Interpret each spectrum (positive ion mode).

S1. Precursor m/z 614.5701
189.0159[4]
203.1037[4]
221.1157[5]
301.1452[10]
313.2728[20] C19H37O3+
327.2874[10] C20H39O3+
341.3022[30] C21H41O3+
413.2632[82]
529.4548[5]
574.5222[8]
579.5298[100] C37H71O4+ (H2O + NH3 lost)
614.5638[14] C37H76NO5+ (precursor)
Result: Lipid: DG 34:0 (C37H72O5, [M+NH4]+). Observed at 507 s.

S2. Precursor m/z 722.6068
161.1316[3]
301.2157[4]
319.2255[9] C20H31O3+
369.3513[100] C27H45+
383.3301[4] C27H43O+
687.5663[13] C47H75O3+ (H2O + NH3 lost)
722.6057[29] C47H80NO4+ (precursor)
Result: Lipid CE 20:4;O2 (C47H76O4, [M+NH4]+); chains and positions are not fixed. Observed at 514 s.

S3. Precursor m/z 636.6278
250.2516[7] C17H32N+
252.2669[3]
264.2676[44] C18H34N+
282.2753[7]
600.6042[9] C41H78NO+ (2 H2O lost)
618.6161[100] C41H80NO2+ (H2O lost)
636.6265[20] C41H82NO3+ (precursor)
Result: The ion is C41H82NO3+. Likely class: Sphingolipids. Observed at 525 s.

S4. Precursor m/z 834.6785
184.0717[5]
264.2669[6]
579.5292[1]
614.6221[4]
619.5229[3] C37H72NaO5+
632.6293[13]
650.6396[2] C42H84NO3+ (C6H9NaO5 lost)
780.5480[5]
780.6304[1]
794.6826[31]
812.6111[25]
812.6760[21]
823.6566[1]
834.6736[100] C48H93NNaO8+ (precursor)
Result: Lipid HexCer 42:1;O2 (C48H93NO8, [M+Na]+); chains and positions are not fixed. This ion alone may not settle the call. Observed at 508 s.

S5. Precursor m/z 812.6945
184.0719[26] C9H12O4+•
264.2667[27] C18H34N+
413.2638[5]
579.5305[17] C37H71O4+
597.4827[5]
614.6180[12] C42H80NO+ (C6H14O7 lost)
619.5225[29]
632.6296[45] C42H82NO2+ (C6H12O6 lost)
650.6401[6] C42H84NO3+ (C6H10O5 lost)
721.4744[6]
780.5472[50]
780.6425[6]
794.6819[100] C48H92NO7+ (H2O lost)
Result: C48H94NO8+; most likely C48H93NO8 as [M+H]+. No structure assigned. Likely class: Sphingolipids. Observed at 508 s.

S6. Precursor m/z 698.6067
264.2678[16] C18H34N+
295.2260[12] C18H31O3+
369.3514[100] C27H45+
604.6016[13]
612.6060[5] C42H78NO+ (C3H2O3 lost)
622.6107[4]
630.6166[44]
648.6259[9]
663.5703[11] C45H75O3+ (H2O + NH3 lost)
680.6633[19]
698.6068[44] C45H80NO4+ (precursor)
Result: The ion is C45H80NO4+. Likely class: Steroids and steroid derivatives. Observed at 510 s.

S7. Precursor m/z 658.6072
250.2497[4] C15H33NNa+
264.2674[30] C18H34N+
282.2784[5] C18H36NO+
383.3182[4]
439.3771[6]
600.6046[9]
618.6138[100]
636.6257[16]
656.5786[8]
658.6090[80] C41H81NNaO3+ (precursor)
Result: C41H81NNaO3+; most likely C41H81NO3 as [M+Na]+. No structure assigned. Likely class: Sphingolipids. Observed at 525 s.

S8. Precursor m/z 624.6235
266.2832[6] C18H36N+
284.2943[11] C18H38NO+
302.3062[3] C18H40NO2+
329.2122[6]
340.3582[8] C22H46NO+
515.4121[16]
532.4389[3]
588.6057[5] C40H78NO+ (2 H2O lost)
606.6157[81] C40H80NO2+ (H2O lost)
624.6266[100] C40H82NO3+ (precursor)
Result: [M+H]+ of C40H81NO3. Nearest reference: Cer 40:0;O2; the fit is partial. (ceramide). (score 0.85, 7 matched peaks). Observed at 517 s.

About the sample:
Organism: Homo sapiens
Material: plasma
Data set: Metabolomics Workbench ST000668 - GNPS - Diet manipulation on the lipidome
